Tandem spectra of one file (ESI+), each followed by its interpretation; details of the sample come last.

{"spectrum_id": "F1", "selected_ion_mz": 359.1851, "charge": "1+", "mass": [79.0549,81.0705,91.0547,93.0704,95.0496,95.0860,105.0703,107.0495,107.0859,109.0652,109.1015,117.0702,119.0858,121.0650,121.1014,123.0807,129.0699,131.0857,133.1013,135.0805,143.0857,145.1012,147.0805,149.0962,150.0996,157.1012,159.1167,173.0961,267.1383,281.1541,299.1646,309.1495,327.1595,341.1742,341.2122,359.1834], "abundance": [30,37,30,44,22,37,34,20,38,39,22,23,38,52,28,22,21,27,34,40,24,28,29,100,87,28,21,23,22,27,27,21,41,21,23,64], "ann": ["C6H7+","C6H9+","C7H7+","C7H9+","C6H7O+","C7H11+","C8H9+","C7H7O+","C8H11+","C7H9O+","C8H13+","C9H9+","C9H11+","C8H9O+","","C8H11O+","C10H9+","","","","C11H11+","","C10H11O+","","","C12H13+","C12H15+","C12H13O+ loss of C9H14O4","C18H19O2+ loss of C3H8O3","C19H21O2+ loss of C2H6O3","C19H23O3+ loss of C2H4O2","C20H21O3+ loss of CH6O2","C20H23O4+ loss of CH4O","C21H25O4+ loss of H2O","","precursor"]}
Composition C21H27O5+; not identified further. (p = 1.00). Eluted at 580 s.

{"spectrum_id": "F2", "selected_ion_mz": 289.1798, "charge": "1+", "mass": [81.0705,91.0548,93.0704,95.0497,95.0860,105.0703,107.0858,109.0651,109.1016,117.0701,119.0858,121.1014,123.0807,131.0857,133.1013,135.0806,143.0855,145.1012,149.0962,151.0754,157.1013,159.1169,161.0962,169.1012,171.1168,173.0962,175.0756,187.1118,215.1069,229.1224,229.1582,231.1380,243.1743,257.1174,271.1698,289.1803], "abundance": [31,29,28,21,48,31,29,26,23,21,36,21,27,31,34,24,20,30,20,38,23,25,23,30,20,35,24,25,45,48,25,36,23,34,48,100], "ann": ["C6H9+","C7H7+ loss of C11H18O3","C7H9+ loss of C11H16O3","C6H7O+ loss of C12H18O2","C7H11+ loss of C11H14O3","C8H9+ loss of C10H16O3","C8H11+ loss of C10H14O3","C7H9O+ loss of C11H16O2","C8H13+ loss of C10H12O3","C9H9+ loss of C9H16O3","C9H11+ loss of C9H14O3","","C8H11O+ loss of C10H14O2","","","","C11H11+ loss of C7H14O3","","","C9H11O2+ loss of C9H14O","C12H13+ loss of C6H12O3","C12H15+ loss of C6H10O3","C11H13O+ loss of C7H12O2","C13H13+ loss of C5H12O3","C13H15+ loss of C5H10O3","C12H13O+ loss of C6H12O2","C11H11O2+ loss of C7H14O","C13H15O+ loss of C5H10O2","C14H15O2+ loss of C4H10O","C15H17O2+ loss of C3H8O","C16H21O+ loss of C2H4O2","C15H19O2+ loss of C3H6O","C17H23O+ loss of CH2O2","","C18H23O2+ loss of H2O","precursor"]}
Composition C18H25O3+; not identified further. (p = 1.00). Eluted at 582 s.

{"spectrum_id": "F3", "selected_ion_mz": 319.1902, "charge": "1+", "mass": [79.0549,81.0705,91.0548,93.0704,95.0860,105.0703,107.0859,109.0652,109.1016,117.0702,119.0858,121.0650,121.1014,123.0807,125.0963,129.0184,131.0856,133.1014,135.0806,143.0340,143.0856,145.1012,157.1012,161.0961,171.1168,175.1120,185.0812,199.1121,217.1227,241.1587,259.1333,259.1697,269.1541,287.1646,301.1801,319.1899], "abundance": [21,29,22,30,29,25,46,30,25,19,33,22,25,22,47,100,25,26,32,31,21,23,24,19,20,19,41,19,23,24,23,20,20,29,25,69], "ann": ["C6H7+","C6H9+","C7H7+","C7H9+","C7H11+","C8H9+","C8H11+","C7H9O+","C8H13+","C9H9+","C9H11+","C8H9O+ loss of C11H18O3","","C8H11O+ loss of C11H16O3","C8H13O+ loss of C11H14O3","C5H5O4+ loss of C14H22","","","","C6H7O4+ loss of C13H20","C11H11+ loss of C8H16O4","","C12H13+ loss of C7H14O4","C11H13O+ loss of C8H14O3","C13H15+ loss of C6H12O4","C12H15O+ loss of C7H12O3","C9H13O4+ loss of C10H14","C14H15O+ loss of C5H12O3","C14H17O2+ loss of C5H10O2","C17H21O+ loss of C2H6O3","C16H19O3+ loss of C3H8O","C17H23O2+ loss of C2H4O2","C18H21O2+ loss of CH6O2","C18H23O3+ loss of CH4O","C19H25O3+ loss of H2O","precursor"]}
Composition C19H27O4+; not identified further. (p = 0.99). Eluted at 581 s.

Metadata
Source given for the study: environmental samples
Mass spectrometer: Q Exactive
Preparation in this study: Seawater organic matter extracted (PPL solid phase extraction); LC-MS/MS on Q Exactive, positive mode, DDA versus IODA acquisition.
Material: seawater dissolved organic matter
Method: IODA acquisition, positive mode
Title: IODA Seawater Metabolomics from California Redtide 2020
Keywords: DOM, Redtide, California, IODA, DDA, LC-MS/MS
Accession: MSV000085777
